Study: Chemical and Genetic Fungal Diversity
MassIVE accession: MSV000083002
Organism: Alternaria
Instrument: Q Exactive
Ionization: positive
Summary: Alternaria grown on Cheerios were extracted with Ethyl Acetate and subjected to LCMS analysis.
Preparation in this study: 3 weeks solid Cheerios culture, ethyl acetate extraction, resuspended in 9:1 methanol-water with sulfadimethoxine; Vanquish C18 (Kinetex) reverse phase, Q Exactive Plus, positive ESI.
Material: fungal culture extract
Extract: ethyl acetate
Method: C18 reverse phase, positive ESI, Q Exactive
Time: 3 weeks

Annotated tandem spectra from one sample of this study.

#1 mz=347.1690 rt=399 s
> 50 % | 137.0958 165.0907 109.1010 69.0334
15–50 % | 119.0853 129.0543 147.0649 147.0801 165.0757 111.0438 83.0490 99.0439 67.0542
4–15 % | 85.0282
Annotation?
C16H27O8+; most likely C16H26O8 as [M+H]+. No structure assigned.
Assigned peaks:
  67.0542 C5H7+
  69.0334 C4H5O+
  83.0490 C5H7O+
  85.0282 C4H5O2+
  99.0439 C5H7O2+
  109.1010 C8H13+
  111.0438 C6H7O2+
  119.0853 C9H11+
  129.0543 C6H9O3+
  137.0958 C9H13O+
  147.0649 C6H11O4+
  147.0801 C10H11O+
  165.0757 C6H13O5+
  165.0907 C10H13O2+

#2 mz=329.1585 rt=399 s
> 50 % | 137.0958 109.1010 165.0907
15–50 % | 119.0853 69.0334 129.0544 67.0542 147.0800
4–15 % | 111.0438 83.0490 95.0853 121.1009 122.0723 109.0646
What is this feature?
Composition C16H25O7+; not identified further.
Assigned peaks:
  67.0542 C5H7+
  69.0334 C4H5O+
  83.0490 C5H7O+
  95.0853 C7H11+
  109.0646 C7H9O+
  109.1010 C8H13+
  111.0438 C6H7O2+
  119.0853 C9H11+
  129.0544 C6H9O3+
  137.0958 C9H13O+
  147.0800 C10H11O+
  165.0907 C10H13O2+

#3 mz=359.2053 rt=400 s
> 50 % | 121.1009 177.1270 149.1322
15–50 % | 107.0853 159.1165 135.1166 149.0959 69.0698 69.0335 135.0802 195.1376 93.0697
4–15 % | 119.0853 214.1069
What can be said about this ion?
C18H31O7+; most likely C18H30O7 as [M+H]+. No structure assigned.
Assigned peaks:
  69.0335 C4H5O+
  69.0698 C5H9+
  93.0697 C7H9+
  107.0853 C8H11+
  119.0853 C9H11+
  135.0802 C9H11O+
  135.1166 C10H15+
  149.0959 C10H13O+
  149.1322 C11H17+
  159.1165 C12H15+
  177.1270 C12H17O+
  195.1376 C12H19O2+

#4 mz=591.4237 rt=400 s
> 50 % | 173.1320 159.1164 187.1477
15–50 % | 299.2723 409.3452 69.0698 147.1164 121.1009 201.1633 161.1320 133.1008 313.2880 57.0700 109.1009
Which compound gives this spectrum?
Composition C35H59O7+; not identified further.
Assigned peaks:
  57.0700 C4H9+
  69.0698 C5H9+
  109.1009 C8H13+
  133.1008 C10H13+
  147.1164 C11H15+
  159.1164 C12H15+
  161.1320 C12H17+
  173.1320 C13H17+
  187.1477 C14H19+
  201.1633 C15H21+
  299.2723 C22H35+
  313.2880 C23H37+
  409.3452 C29H45O+

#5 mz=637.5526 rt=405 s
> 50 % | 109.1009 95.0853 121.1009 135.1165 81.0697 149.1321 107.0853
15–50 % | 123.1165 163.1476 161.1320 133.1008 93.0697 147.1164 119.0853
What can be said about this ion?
Formula only (level 4): C43H72O3, [M+H]+.
Assigned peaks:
  81.0697 C6H9+
  93.0697 C7H9+
  95.0853 C7H11+
  107.0853 C8H11+
  109.1009 C8H13+
  119.0853 C9H11+
  123.1165 C9H15+
  133.1008 C10H13+
  135.1165 C10H15+
  147.1164 C11H15+
  149.1321 C11H17+
  161.1320 C12H17+
  163.1476 C12H19+

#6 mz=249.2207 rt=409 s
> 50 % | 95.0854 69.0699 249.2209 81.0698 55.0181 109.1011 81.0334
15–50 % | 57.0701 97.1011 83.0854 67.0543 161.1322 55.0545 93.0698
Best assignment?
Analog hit: FA 18:1 | [M+H-H2O]+ | delta -16.0313 | -CH4. 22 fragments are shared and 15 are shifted. Ion formula C17H29O+. The link is tentative.
Assigned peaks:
  55.0181 C3H3O+
  55.0545 C4H7+
  57.0701 C4H9+
  67.0543 C5H7+
  69.0699 C5H9+
  81.0334 C5H5O+
  81.0698 C6H9+
  83.0854 C6H11+
  93.0698 C7H9+
  95.0854 C7H11+
  97.1011 C7H13+
  109.1011 C8H13+
  161.1322 C12H17+
  249.2209 precursor

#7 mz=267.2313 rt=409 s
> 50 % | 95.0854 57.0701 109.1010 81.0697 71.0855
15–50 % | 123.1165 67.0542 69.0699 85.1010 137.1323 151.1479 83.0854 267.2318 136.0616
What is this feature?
Composition C17H31O2+; not identified further.
Assigned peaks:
  57.0701 C4H9+
  67.0542 C5H7+
  69.0699 C5H9+
  71.0855 C5H11+
  81.0697 C6H9+
  83.0854 C6H11+
  85.1010 C6H13+
  95.0854 C7H11+
  109.1010 C8H13+
  123.1165 C9H15+
  137.1323 C10H17+
  151.1479 C11H19+
  267.2318 precursor

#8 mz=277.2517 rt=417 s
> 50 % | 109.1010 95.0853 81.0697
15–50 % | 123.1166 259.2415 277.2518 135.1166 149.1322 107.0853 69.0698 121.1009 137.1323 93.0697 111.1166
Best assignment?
Composition C19H33O+; not identified further.
Assigned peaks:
  69.0698 C5H9+
  81.0697 C6H9+
  93.0697 C7H9+
  95.0853 C7H11+
  107.0853 C8H11+
  109.1010 C8H13+
  111.1166 C8H15+
  123.1166 C9H15+
  135.1166 C10H15+
  137.1323 C10H17+
  149.1322 C11H17+
  259.2415 C19H31+
  277.2518 precursor

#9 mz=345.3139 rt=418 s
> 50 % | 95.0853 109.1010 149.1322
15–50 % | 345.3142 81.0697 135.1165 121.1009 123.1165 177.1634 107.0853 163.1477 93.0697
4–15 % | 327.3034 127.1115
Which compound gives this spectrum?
Composition C24H41O+; not identified further.
Assigned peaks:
  81.0697 C6H9+
  93.0697 C7H9+
  95.0853 C7H11+
  107.0853 C8H11+
  109.1010 C8H13+
  123.1165 C9H15+
  127.1115 C8H15O+
  135.1165 C10H15+
  149.1322 C11H17+
  163.1477 C12H19+
  177.1634 C13H21+
  327.3034 C24H39+
  345.3142 precursor

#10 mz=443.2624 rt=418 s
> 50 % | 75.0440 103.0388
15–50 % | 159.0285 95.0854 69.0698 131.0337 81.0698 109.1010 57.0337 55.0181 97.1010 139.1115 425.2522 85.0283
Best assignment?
Tentative composition C23H39O8+.
Assigned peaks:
  55.0181 C3H3O+
  57.0337 C3H5O+
  69.0698 C5H9+
  75.0440 C3H7O2+
  81.0698 C6H9+
  85.0283 C4H5O2+
  95.0854 C7H11+
  97.1010 C7H13+
  103.0388 C4H7O3+
  109.1010 C8H13+
  131.0337 C5H7O4+
  139.1115 C9H15O+
  159.0285 C6H7O5+
  425.2522 C23H37O7+

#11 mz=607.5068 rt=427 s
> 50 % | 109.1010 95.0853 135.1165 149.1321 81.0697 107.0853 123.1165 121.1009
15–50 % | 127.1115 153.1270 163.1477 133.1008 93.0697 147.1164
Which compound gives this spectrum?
Formula only (level 4): C41H66O3, [M+H]+.
Assigned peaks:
  81.0697 C6H9+
  93.0697 C7H9+
  95.0853 C7H11+
  107.0853 C8H11+
  109.1010 C8H13+
  123.1165 C9H15+
  127.1115 C8H15O+
  133.1008 C10H13+
  135.1165 C10H15+
  147.1164 C11H15+
  149.1321 C11H17+
  153.1270 C10H17O+
  163.1477 C12H19+

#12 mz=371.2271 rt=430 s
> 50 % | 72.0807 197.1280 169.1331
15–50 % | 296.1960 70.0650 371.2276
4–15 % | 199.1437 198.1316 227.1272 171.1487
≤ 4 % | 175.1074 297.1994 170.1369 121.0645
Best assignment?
C17H31N4O5+; most likely C17H30N4O5 as [M+H]+. No structure assigned. Class: Polypeptides.
Chance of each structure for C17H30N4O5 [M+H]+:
  CC(C)C(NC(=O)C1CCCN1)C(=O)NC(C(=O)NCC(=O)O)C(C)C (in silico) 22%
  none of these 78%
Assigned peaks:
  70.0650 C4H8N+
  72.0807 C4H10N+
  169.1331 C9H17N2O+
  171.1487 C9H19N2O+
  197.1280 C10H17N2O2+
  199.1437 C10H19N2O2+
  227.1272 C12H19O4+
  296.1960 C15H26N3O3+
  371.2276 precursor

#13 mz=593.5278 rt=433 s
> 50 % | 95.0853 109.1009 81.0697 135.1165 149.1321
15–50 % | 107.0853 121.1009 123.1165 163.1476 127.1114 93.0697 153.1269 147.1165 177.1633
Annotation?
Tentative composition C41H69O2+.
Assigned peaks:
  81.0697 C6H9+
  93.0697 C7H9+
  95.0853 C7H11+
  107.0853 C8H11+
  109.1009 C8H13+
  123.1165 C9H15+
  127.1114 C8H15O+
  135.1165 C10H15+
  147.1165 C11H15+
  149.1321 C11H17+
  153.1269 C10H17O+
  163.1476 C12H19+
  177.1633 C13H21+

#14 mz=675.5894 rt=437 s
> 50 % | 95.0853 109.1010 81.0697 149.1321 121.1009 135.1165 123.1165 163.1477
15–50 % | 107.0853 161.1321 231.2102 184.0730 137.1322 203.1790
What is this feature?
Level 4: C43H78O5 | [M+H]+.
Assigned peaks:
  81.0697 C6H9+
  95.0853 C7H11+
  107.0853 C8H11+
  109.1010 C8H13+
  123.1165 C9H15+
  135.1165 C10H15+
  137.1322 C10H17+
  149.1321 C11H17+
  161.1321 C12H17+
  163.1477 C12H19+
  184.0730 C9H12O4+•
  203.1790 C15H23+
  231.2102 C17H27+

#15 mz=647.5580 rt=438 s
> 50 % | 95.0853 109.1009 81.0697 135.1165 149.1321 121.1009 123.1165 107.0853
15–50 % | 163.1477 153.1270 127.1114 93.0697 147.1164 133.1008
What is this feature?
Level 3: related to DG 36:2, with +C2H2 (+26.0157 Da). (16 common, 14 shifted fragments) So [M+H]+ of C41H74O5. The scaffold is a hypothesis.
Assigned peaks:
  81.0697 C6H9+
  93.0697 C7H9+
  95.0853 C7H11+
  107.0853 C8H11+
  109.1009 C8H13+
  123.1165 C9H15+
  133.1008 C10H13+
  135.1165 C10H15+
  147.1164 C11H15+
  149.1321 C11H17+
  153.1270 C10H17O+
  163.1477 C12H19+

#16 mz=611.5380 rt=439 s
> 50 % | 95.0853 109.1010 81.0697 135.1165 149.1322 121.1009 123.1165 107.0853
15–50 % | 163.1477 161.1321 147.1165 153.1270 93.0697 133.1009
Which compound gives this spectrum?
Level 4: C41H70O3 | [M+H]+.
Assigned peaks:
  81.0697 C6H9+
  93.0697 C7H9+
  95.0853 C7H11+
  107.0853 C8H11+
  109.1010 C8H13+
  123.1165 C9H15+
  133.1009 C10H13+
  135.1165 C10H15+
  147.1165 C11H15+
  149.1322 C11H17+
  153.1270 C10H17O+
  161.1321 C12H17+
  163.1477 C12H19+

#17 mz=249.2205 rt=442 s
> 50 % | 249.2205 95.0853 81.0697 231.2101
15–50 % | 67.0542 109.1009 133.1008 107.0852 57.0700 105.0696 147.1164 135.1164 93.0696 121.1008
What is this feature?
Composition C17H29O+; not identified further.
Assigned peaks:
  57.0700 C4H9+
  67.0542 C5H7+
  81.0697 C6H9+
  93.0696 C7H9+
  95.0853 C7H11+
  105.0696 C8H9+
  107.0852 C8H11+
  109.1009 C8H13+
  133.1008 C10H13+
  135.1164 C10H15+
  147.1164 C11H15+
  231.2101 C17H27+
  249.2205 precursor

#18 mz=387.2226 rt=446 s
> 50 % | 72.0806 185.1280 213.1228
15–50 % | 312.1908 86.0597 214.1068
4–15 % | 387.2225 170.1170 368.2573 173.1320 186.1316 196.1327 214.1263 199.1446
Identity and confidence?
C17H31N4O6+; most likely C17H30N4O6 as [M+H]+. No structure assigned. Class: Polypeptides.
Chance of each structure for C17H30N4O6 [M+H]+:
  CC(C)C(NC(=O)C1CC(O)CN1)C(=O)NC(C(=O)NCC(=O)O)C(C)C (in silico) 20%
  none of these 80%
Assigned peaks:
  72.0806 C4H10N+
  86.0597 C4H8NO+
  170.1170 C9H16NO2+
  173.1320 C13H17+
  185.1280 C9H17N2O2+
  196.1327 C11H18NO2+
  199.1446 C10H19N2O2+
  213.1228 C10H17N2O3+
  214.1068 C10H16NO4+
  312.1908 C15H26N3O4+
  387.2225 precursor

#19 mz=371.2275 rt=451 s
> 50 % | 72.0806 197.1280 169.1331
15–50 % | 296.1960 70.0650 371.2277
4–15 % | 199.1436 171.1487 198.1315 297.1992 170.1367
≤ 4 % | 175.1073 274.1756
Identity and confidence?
C17H31N4O5+; most likely C17H30N4O5 as [M+H]+. No structure assigned. Class: Polypeptides.
Chance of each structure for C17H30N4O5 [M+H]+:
  CC(C)C(NC(=O)C1CCCN1)C(=O)NC(C(=O)NCC(=O)O)C(C)C (in silico) 22%
  none of these 78%
Assigned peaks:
  70.0650 C4H8N+
  72.0806 C4H10N+
  169.1331 C9H17N2O+
  171.1487 C9H19N2O+
  197.1280 C10H17N2O2+
  199.1436 C10H19N2O2+
  296.1960 C15H26N3O3+
  371.2277 precursor

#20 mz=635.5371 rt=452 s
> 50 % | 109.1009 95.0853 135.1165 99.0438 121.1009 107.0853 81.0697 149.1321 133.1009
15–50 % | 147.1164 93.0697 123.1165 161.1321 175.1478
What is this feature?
Formula C43H70O3 ([M+H]+), rings plus double bonds: 9. No structure assigned.
Assigned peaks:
  81.0697 C6H9+
  93.0697 C7H9+
  95.0853 C7H11+
  99.0438 C5H7O2+
  107.0853 C8H11+
  109.1009 C8H13+
  123.1165 C9H15+
  133.1009 C10H13+
  135.1165 C10H15+
  147.1164 C11H15+
  149.1321 C11H17+
  161.1321 C12H17+
  175.1478 C13H19+
